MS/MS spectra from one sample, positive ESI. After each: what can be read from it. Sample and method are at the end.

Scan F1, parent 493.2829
w, up to 5%: 135.1149. m, 5 to 20%: 314.2227 296.2156 270.1921 267.2129 [C20H27+] 251.1806 [C19H23+] 185.1343 [C14H17+] 173.0967 [C12H13O+] 145.1025 [C11H13+] 143.0847 [C11H11+]. s, over 20%: 313.2172 [C21H29O2+ (C6H12O6 lost)] 295.2081 269.1918 [C19H25O+] 241.1967 [C18H25+].
Annotation: Ion formula C27H41O8+; adduct and structure open. Observed at 3.2 min.

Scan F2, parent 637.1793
w, up to 5%: 311.0515. m, 5 to 20%: 344.0859 328.0584 313.0353 [C16H9O7+]. s, over 20%: 343.0823 [C18H15O7+] 310.0480.
Annotation: C29H33O16+; most likely C29H32O16 as [M+H]+. No structure assigned. Class: Isoflavonoids. Observed at 2.3 min.
Structure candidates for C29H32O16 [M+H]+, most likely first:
  COc1c(OC2OC(COC3OCC(O)(CO)C3O)C(O)C(O)C2O)cc2occ(-c3ccc4c(c3)OCO4)c(=O)c2c1OC: 0.12
  COc1cc2c(=O)c(-c3cc4c(cc3OC)OCO4)coc2cc1OC1OC(COC2OCC(O)(CO)C2O)C(O)C(O)C1O: 0.03
  none of these: 0.85

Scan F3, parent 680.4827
m, 5 to 20%: 663.3892 552.3393 440.2104 384.1452 327.0822. s, over 20%: 664.4556 [C41H63NO4P+ (CH4 lost)] 663.4576 [C42H64O4P+ (NH3 lost)] 608.3989 607.3947 [C38H56O4P+ (C4H11N lost)] 551.3354 496.2730 495.2687 [C30H40O4P+ (C12H27N lost)] 439.2054 [C26H32O4P+] 383.1416 [C22H24O4P+].
Annotation: Ion formula C42H67NO4P+; adduct and structure open. Class: Organic phosphoric acids and derivatives. Observed at 6.8 min.

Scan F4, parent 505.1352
w, up to 5%: 314.0369. m, 5 to 20%: 344.0890 328.0590 313.0328 [C16H9O7+ (C8H16O5 lost)] 311.0492 285.0391 [C15H9O6+]. s, over 20%: 343.0830 [C18H15O7+ (C6H10O5 lost)] 310.0494.
Annotation: C24H25O12+; most likely C24H24O12 as [M+H]+. No structure assigned. Observed at 2.4 min.

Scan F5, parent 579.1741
w, up to 5%: 226.0629. m, 5 to 20%: 286.0750 283.0583 [C16H11O5+] 253.0467 [C15H9O4+]. s, over 20%: 285.0749 [C16H13O5+] 284.0652.
Annotation: Ion formula C27H31O14+; adduct and structure open. Class: Isoflavonoids. Observed at 2.3 min.

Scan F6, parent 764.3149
m, 5 to 20%: 291.1032 [C19H15O3+] 192.0764 179.0670 147.0438 [C9H7O2+]. s, over 20%: 388.1496 387.1465 369.1364 263.0931 [C14H15O5+] 191.0696 [C11H11O3+] 181.0483 [C9H9O4+] 163.0775 151.0381 [C8H7O3+] 137.0599 [C8H9O2+] 131.0503 [C9H7O+].
Annotation: Ion formula C37H50NO16+; adduct and structure open. Class: Lignan glycosides. Observed at 2.4 min.

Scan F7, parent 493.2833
m, 5 to 20%: 314.2199 277.1936 270.1956 267.2093 [C20H27+] 251.1787 [C19H23+] 187.1112 [C13H15O+] 143.0887 95.0861 [C7H11+]. s, over 20%: 313.2177 [C21H29O2+ (C6H12O6 lost)] 295.2072 [C21H27O+ (C6H14O7 lost)] 269.1912 [C19H25O+] 241.1951 [C18H25+] 173.0962 [C12H13O+] 145.1029 [C11H13+].
Annotation: Ion formula C27H41O8+; adduct and structure open. Observed at 3.2 min.

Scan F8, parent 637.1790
m, 5 to 20%: 344.0851 328.0582 313.0347 [C16H9O7+]. s, over 20%: 343.0818 [C18H15O7+] 310.0469.
Annotation: C29H33O16+; most likely C29H32O16 as [M+H]+. No structure assigned. Class: Isoflavonoids. Observed at 2.3 min.
Structure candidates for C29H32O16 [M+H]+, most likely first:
  COc1c(OC2OC(COC3OCC(O)(CO)C3O)C(O)C(O)C2O)cc2occ(-c3ccc4c(c3)OCO4)c(=O)c2c1OC: 0.12
  COc1cc2c(=O)c(-c3cc4c(cc3OC)OCO4)coc2cc1OC1OC(COC2OCC(O)(CO)C2O)C(O)C(O)C1O: 0.03
  none of these: 0.85

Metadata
Mass spectrometer: Maxis II HD Bruker q-TOF
Run type: standard
Material: 5,6-dibenzoyloxy-7-methyl-1-[3,4,5-trihydroxy-6-(hydroxymethyl)oxan-2-yl]oxy-1,4a,5,6,7,7a-hexahydrocyclopenta[c]pyran-4
Data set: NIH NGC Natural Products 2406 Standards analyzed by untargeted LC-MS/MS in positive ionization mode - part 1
